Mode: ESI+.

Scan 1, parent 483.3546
Big peaks (over 20%): m/z 98.0964 [C6H12N+], 182.1539 [C11H20NO+], 210.1490 [C12H20NO2+], 227.1755 [C12H23N2O2+], 337.2122 [C18H29N2O4+], 354.2390 [C18H32N3O4+]
Mid-size peaks (5 to 20%): m/z 81.0700 [C6H9+], 100.1120 [C6H14N+], 111.0441 [C6H7O2+], 128.0705 [C6H10NO2+], 140.0702 [C7H10NO2+], 208.1340 [C12H18NO2+], 209.1645 [C12H21N2O+], 228.1597 [C12H22NO3+], 240.1597 [C13H22NO3+], 244.2016 [C12H26N3O2+], 336.2291, 451.3254
Ion C25H47N4O5+, likely [M+H]+ of C25H46N4O5; structure open. Estimated probability 0.87. RT = 324 s

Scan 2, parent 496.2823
Big peaks (over 20%): m/z 186.1278 [C13H16N+], 398.3056 [C26H40NO2+ loss of H3PO4], 416.3161 [C26H42NO3+ loss of HPO3], 478.2718 [C26H41NO5P+ loss of H2O], 496.2826 [C26H43NO6P+ precursor]
Mid-size peaks (5 to 20%): m/z 226.1593 [C16H20N+], 380.2955
Small peaks (up to 5%): m/z 109.0649 [C7H9O+], 160.1123 [C11H14N+], 184.1116 [C13H14N+], 188.1432 [C13H18N+], 212.1439 [C15H18N+], 215.1666, 228.1748 [C16H22N+], 397.1631, 443.1646, 461.1782, 479.1916
Level 4: C26H43NO6P+. RT = 337 s

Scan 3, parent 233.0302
Big peaks (over 20%): m/z 201.0038 [C8H9O2S2+ loss of CH4O], 218.0068 [C8H10O3S2+•], 233.0301 [C9H13O3S2+ precursor]
Mid-size peaks (5 to 20%): m/z 145.1012, 155.0162 [C7H7O2S+ loss of C2H6OS], 170.0396 [C8H10O2S+•], 173.0961, 199.9960 [C8H8O2S2+•], 202.9831 [C7H7O3S2+ loss of C2H6], 216.0275 [C9H12O2S2+•]
Small peaks (up to 5%): m/z 131.0856, 159.0805, 159.1170, 167.0163 [C8H7O2S+ loss of CH6OS], 185.0270 [C8H9O3S+ loss of CH4S], 187.1116, 215.0696, 215.1054
Ion C9H13O3S2+, likely [M+H]+ of C9H12O3S2; structure open. Estimated probability 0.93. RT = 341 s

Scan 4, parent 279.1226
Big peaks (over 20%): m/z 97.0648 [C6H9O+], 141.0546, 149.0597 [C9H9O2+], 159.1168 [C12H15+], 173.0961 [C12H13O+], 187.1117 [C13H15O+ loss of C2H4O4], 189.1273, 193.0495, 201.0908, 205.1221 [C13H17O2+ loss of C2H2O3], 215.1068 [C14H15O2+ loss of CH2O2 + H2O], 219.1017 [C13H15O3+ loss of C2H4O2], 233.1171 [C14H17O3+ loss of CH2O2], 243.1014 [C15H15O3+ loss of 2 H2O], 261.1120 [C15H17O4+ loss of H2O], 279.1224 [C15H19O5+ precursor]
Mid-size peaks (5 to 20%): m/z 165.0547 [C9H9O3+], 191.1063 [C12H15O2+ loss of C3H4O3]
Level 3: related to the [M+H]+ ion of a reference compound, CC(C(=O)O)=C1CCC2(C)CCC(=O)C(C)C2C1=O, with +O -H2 (+13.9793 Da). Ion C15H19O5+, neutral C15H18O5. The scaffold is a hypothesis. RT = 385 s

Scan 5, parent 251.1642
Big peaks (over 20%): m/z 107.0854 [C8H11+], 119.0856 [C9H11+], 131.0854 [C10H11+], 135.0803 [C9H11O+], 145.1012, 149.0960 [C10H13O+], 159.1168 [C12H15+ loss of C3H8O3], 163.1118 [C11H15O+ loss of C4H8O2], 173.0962 [C12H13O+ loss of C3H10O2], 177.0911 [C11H13O2+ loss of C4H10O], 177.1273 [C12H17O+ loss of C3H6O2], 191.1066 [C12H15O2+ loss of C3H8O], 191.1429 [C13H19O+ loss of C2H4O2], 205.1222 [C13H17O2+ loss of C2H6O], 219.1380 [C14H19O2+ loss of CH4O], 233.1169, 233.1533 [C15H21O2+ loss of H2O], 251.1643 [C15H23O3+ precursor]
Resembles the [M+H]+ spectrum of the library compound (CC(C(=O)O)=C1CCC2(C)CCC(=O)C(C)C2C1=O, m/z 265.1434); the precursor differs by +H2 -O. So [M+H]+ of C15H22O3. The formula is firmer than the structure. RT = 402 s

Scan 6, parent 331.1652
Big peaks (over 20%): m/z 148.0756 [C9H10NO+], 180.1019 [C10H14NO2+], 208.0969 [C11H14NO3+], 313.1431, 313.1797
Mid-size peaks (5 to 20%): m/z 107.0854 [C8H11+], 119.0855 [C9H11+], 136.0756 [C8H10NO+], 145.1012, 157.1014 [C12H13+], 171.1169 [C13H15+], 194.0815 [C10H12NO3+], 211.1123 [C15H15O+], 225.1274 [C16H17O+], 257.1537 [C17H21O2+ loss of CH2N2O2], 271.1398, 285.1484, 285.1851
Ion formula C18H23N2O4+; adduct and structure open. Estimated probability 0.97. RT = 418 s

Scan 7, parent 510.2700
Big peaks (over 20%): m/z 81.0701 [C6H9+], 93.0699 [C7H9+], 109.1011 [C8H13+], 121.0646 [C8H9O+], 121.1011 [C9H13+], 131.0856 [C10H11+], 133.1013, 137.0961 [C9H13O+], 145.1008, 159.0804 [C11H11O+], 159.1161 [C12H15+], 163.0757 [C10H11O2+], 191.1071 [C12H15O2+], 207.0648 [C11H11O4+], 447.3476, 457.2199, 475.2377, 493.2447
Ion C26H40NO9+, likely [M+NH4]+ of C26H36O9; structure open. Estimated probability 0.98. RT = 477 s

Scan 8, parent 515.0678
Big peaks (over 20%): m/z 91.0542 [C7H7+], 93.0700 [C7H9+], 198.0548 [C12H8NO2+], 199.0628 [C12H9NO2+•]
Mid-size peaks (5 to 20%): m/z 81.0700 [C6H9+], 94.0652, 95.0494, 107.0854 [C8H11+], 109.0646 [C7H9O+], 121.1011 [C9H13+], 200.0703 [C12H10NO2+], 215.0818, 216.0663, 217.0734 [C12H11NO3+•], 233.0928, 242.0687, 368.9732 [C10H11BrFN2O7+], 386.9835 [C10H13BrFN2O8+]
Ion C17H25BrFN2O10+; neutral C17H24BrFN2O10, RDBE 6; structure open. RT = 515 s

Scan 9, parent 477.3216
Big peaks (over 20%): m/z 81.0700 [C6H9+], 83.0493 [C5H7O+], 93.0698 [C7H9+], 95.0855 [C7H11+], 105.0698 [C8H9+], 107.0492 [C7H7O+], 107.0856 [C8H11+], 109.0646 [C7H9O+], 109.1010 [C8H13+], 119.0857 [C9H11+], 121.1014 [C9H13+], 133.1012, 135.0804 [C9H11O+], 145.1009, 149.0963 [C10H13O+], 159.1173 [C12H15+], 223.1318 [C13H19O3+], 459.3102 [C28H43O5+ loss of H2O]
Ion formula C28H45O6+; adduct and structure open. Likely class: Prenol lipids. Estimated probability 1.00. RT = 521 s

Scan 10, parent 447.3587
Big peaks (over 20%): m/z 84.0809 [C5H10N+], 114.0913 [C6H12NO+], 143.1179 [C7H15N2O+], 211.1808 [C12H23N2O+], 335.3045, 403.3683 [C26H47N2O+ loss of CO2], 447.3583 [C27H47N2O3+ precursor]
Mid-size peaks (5 to 20%): m/z 81.0700 [C6H9+], 93.0699 [C7H9+], 95.0855 [C7H11+], 107.0856 [C8H11+], 109.1012 [C8H13+], 123.0805 [C8H11O+], 133.1013, 145.1010, 161.0963 [C11H13O+], 187.1094, 255.1711 [C13H23N2O3+]
Ion C27H47N2O3+, likely [M+H]+ of C27H46N2O3; structure open. Estimated probability 0.91. RT = 538 s

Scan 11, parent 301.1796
Big peaks (over 20%): m/z 283.1686 [C19H23O2+ loss of H2O], 301.1793 [C19H25O3+ precursor]
Mid-size peaks (5 to 20%): m/z 93.0699 [C7H9+], 107.0855, 119.0854 [C9H11+], 121.1012 [C9H13+], 131.0854 [C10H11+], 149.0961 [C10H13O+], 157.1014 [C12H13+], 177.0915, 183.1168 [C14H15+], 195.1166 [C15H15+], 197.1323 [C15H17+], 199.1118 [C14H15O+], 237.1639 [C18H21+ loss of CH2O2 + H2O], 255.1744 [C18H23O+ loss of CH2O2], 265.1584 [C19H21O+ loss of 2 H2O], 283.1340
Level 3: related to the [M+H-2H2O]+ ion of a known compound, C=C1C(=O)OC2C1CCC(C)C(CCC(=O)O)C2(C)O, with +C4H6 (+54.0470 Da). That gives C19H25O3+. Treat the relationship as a lead only. RT = 544 s

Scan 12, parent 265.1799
Big peaks (over 20%): m/z 145.1014, 191.1431, 205.1223 [C13H17O2+ loss of C3H8O], 205.1588 [C14H21O+ loss of C2H4O2], 219.1742 [C15H23O+ loss of CH2O2], 233.1537 [C15H21O2+ loss of CH4O], 247.1317, 247.1694 [C16H23O2+ loss of H2O], 265.1803 [C16H25O3+ precursor]
Mid-size peaks (5 to 20%): m/z 107.0857 [C8H11+], 121.1012 [C9H13+], 131.0858 [C10H11+], 149.0962 [C10H13O+], 159.1165 [C12H15+], 177.0913 [C11H13O2+ loss of C5H12O], 187.1118 [C13H15O+ loss of C3H10O2], 187.1480 [C14H19+ loss of C2H6O3], 191.1069 [C12H15O2+ loss of C4H10O]
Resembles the [M+H]+ spectrum of 9a-hydroxy-3,4a,5-trimethyl-5,6,7,8,8a,9-hexahydro-4H-benzo[f][1]benzofuran-2-one (CC1=C2CC3(C)C(C)CCCC3CC2(O)OC1=O, m/z 251.1642); the precursor differs by +CH2. Formula C16H24O3, [M+H]+. The formula is firmer than the structure. RT = 551 s

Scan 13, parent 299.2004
Big peaks (over 20%): m/z 95.0856 [C7H11+], 107.0856 [C8H11+], 119.0858 [C9H11+], 133.1011, 145.1014, 147.0805 [C10H11O+], 157.1011 [C12H13+], 159.1166 [C12H15+], 171.1171 [C13H15+], 183.1169 [C14H15+], 197.1325 [C15H17+], 215.1078, 225.1283 [C16H17O+ loss of C4H10O], 239.1437 [C17H19O+ loss of C3H8O], 253.1587 [C18H21O+ loss of C2H6O], 281.1570, 281.1847, 299.2003 [C20H27O2+ precursor]
Ion formula C20H27O2+; adduct and structure open. Estimated probability 1.00. RT = 566 s

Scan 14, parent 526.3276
Big peaks (over 20%): m/z 526.3286 [C30H44N3O5+ precursor]
Mid-size peaks (5 to 20%): m/z 98.0965 [C6H12N+], 382.2495 [C23H32N3O2+], 442.2690 [C25H36N3O4+ loss of C5H8O], 466.3075
Small peaks (up to 5%): m/z 81.0701 [C6H9+], 93.0699 [C7H9+], 95.0858 [C7H11+], 105.0699 [C8H9+], 107.0855 [C8H11+], 109.0648 [C7H9O+], 109.1012 [C8H13+], 119.0857 [C9H11+], 133.1015, 140.1186 [C7H14N3+], 187.1119 [C13H15O+], 224.1395 [C11H18N3O2+], 340.2287
Ion formula C30H44N3O5+; adduct and structure open. Estimated probability 0.95. RT = 567 s

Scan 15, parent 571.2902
Big peaks (over 20%): m/z 79.0544 [C6H7+], 91.0543 [C7H7+], 93.0699 [C7H9+], 95.0491 [C6H7O+], 105.0698 [C8H9+], 117.0698 [C9H9+], 121.0648 [C8H9O+], 128.0621 [C10H8+•], 129.0698 [C10H9+], 131.0855 [C10H11+], 135.0804 [C9H11O+], 143.0854 [C11H11+], 145.0646 [C10H9O+], 159.0806 [C11H11O+], 167.0854 [C13H11+], 181.1008 [C14H13+], 237.1283 [C17H17O+], 553.2791 [C32H41O8+ loss of H2O]
Ion formula C32H43O9+; adduct and structure open. Estimated probability 0.96. RT = 582 s

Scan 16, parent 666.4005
Big peaks (over 20%): m/z 104.1069 [C5H14NO+], 184.0732 [C5H15NO4P+]
Mid-size peaks (5 to 20%): m/z 86.0964 [C5H12N+], 93.0700 [C7H9+], 124.9997 [C2H6O4P+], 147.0803 [C10H11O+], 648.3888 [C32H59NO10P+ loss of H2O], 666.4008 [C32H61NO11P+ precursor]
Small peaks (up to 5%): m/z 81.0700, 95.0492, 95.0854, 105.0694 [C8H9+], 107.0852, 109.1010, 119.0851 [C9H11+], 149.0966, 161.0965, 169.1010
Ion C32H61NO11P+; neutral C32H60NO11P, RDBE 4; structure open. RT = 583 s

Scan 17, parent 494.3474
Big peaks (over 20%): m/z 184.0733, 236.1491 [C10H22NO5+], 494.3477 [C28H48NO6+ precursor]
Mid-size peaks (5 to 20%): m/z 86.0964, 124.9998, 476.3382 [C28H46NO5+ loss of H2O]
Small peaks (up to 5%): m/z 81.0701, 91.0543, 93.0699, 95.0853 [C7H11+], 105.0701, 107.0855 [C8H11+], 109.1011 [C8H13+], 119.0855, 121.1013, 133.1011, 144.1019 [C7H14NO2+], 147.1167
lyso-DGTS or lyso-DGTA betaine lipid; LDGTS 18:4; C28H47NO6; [M+H]+. RT = 584 s

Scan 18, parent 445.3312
Big peaks (over 20%): m/z 81.0700 [C6H9+], 93.0698 [C7H9+], 95.0855 [C7H11+], 107.0856 [C8H11+], 109.0649 [C7H9O+], 109.1013 [C8H13+], 119.0857 [C9H11+], 121.1012 [C9H13+], 133.1013, 145.1011, 159.1170 [C12H15+], 277.1800, 445.3314 [C28H45O4+ precursor]
Mid-size peaks (5 to 20%): m/z 105.0697 [C8H9+], 123.0805 [C8H11O+], 135.0805 [C9H11O+], 157.1017 [C12H13+], 175.1121 [C12H15O+]
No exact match. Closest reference: Orbifomitellic acid, CC(C)=CCCC(C)C1CCC2(C)C3=C(CCC12C)C1(C)CCC(O)C(C)(C(=O)O)C1CC3=O ([M+H]+ 471.3469), shifted by -26.0157 (-C2H2). Likely C28H44O4, observed as [M+H]+. Reads as C2H2 fewer. The scaffold is a hypothesis. RT = 589 s

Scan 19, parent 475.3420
Big peaks (over 20%): m/z 81.0700 [C6H9+], 93.0699 [C7H9+], 95.0855 [C7H11+], 107.0855 [C8H11+], 109.1011 [C8H13+], 113.0960 [C7H13O+], 119.0855 [C9H11+], 121.1011 [C9H13+], 123.1167 [C9H15+], 127.1116 [C8H15O+], 133.1012, 135.1167 [C10H15+], 145.1011, 159.1168 [C12H15+], 173.1324 [C13H17+], 223.1327 [C13H19O3+], 277.1794 [C17H25O3+], 457.3318 [C29H45O4+ loss of H2O]
Ion formula C29H47O5+; adduct and structure open. Estimated probability 0.98. RT = 594 s

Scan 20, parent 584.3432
Big peaks (over 20%): m/z 79.0544 [C6H7+], 95.0855 [C7H11+], 107.0491 [C7H7O+], 123.0803 [C8H11O+], 231.1379 [C15H19O2+], 249.1484 [C15H21O3+], 267.1587 [C15H23O4+], 285.1692 [C15H25O5+], 385.2747 [C25H37O3+], 513.2832 [C30H41O7+ loss of H9NO3]
Mid-size peaks (5 to 20%): m/z 81.0700 [C6H9+], 93.0699 [C7H9+], 119.0857 [C9H11+], 171.1169 [C13H15+], 185.1320 [C14H17+], 373.2019, 391.2116 [C22H31O6+], 531.2952 [C30H43O8+ loss of 2 H2O + NH3]
Ion C30H50NO10+, likely [M+NH4]+ of C30H46O10; structure open. Estimated probability 0.98. RT = 595 s

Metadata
Source given for the study: environmental samples
Mass spectrometer: Q Exactive
Study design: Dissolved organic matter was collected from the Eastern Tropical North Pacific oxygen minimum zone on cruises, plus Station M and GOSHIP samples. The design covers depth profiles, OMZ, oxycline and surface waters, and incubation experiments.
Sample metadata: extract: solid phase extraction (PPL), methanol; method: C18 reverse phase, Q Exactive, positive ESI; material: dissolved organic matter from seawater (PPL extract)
Study: Lab ETNP 2017 and 2018
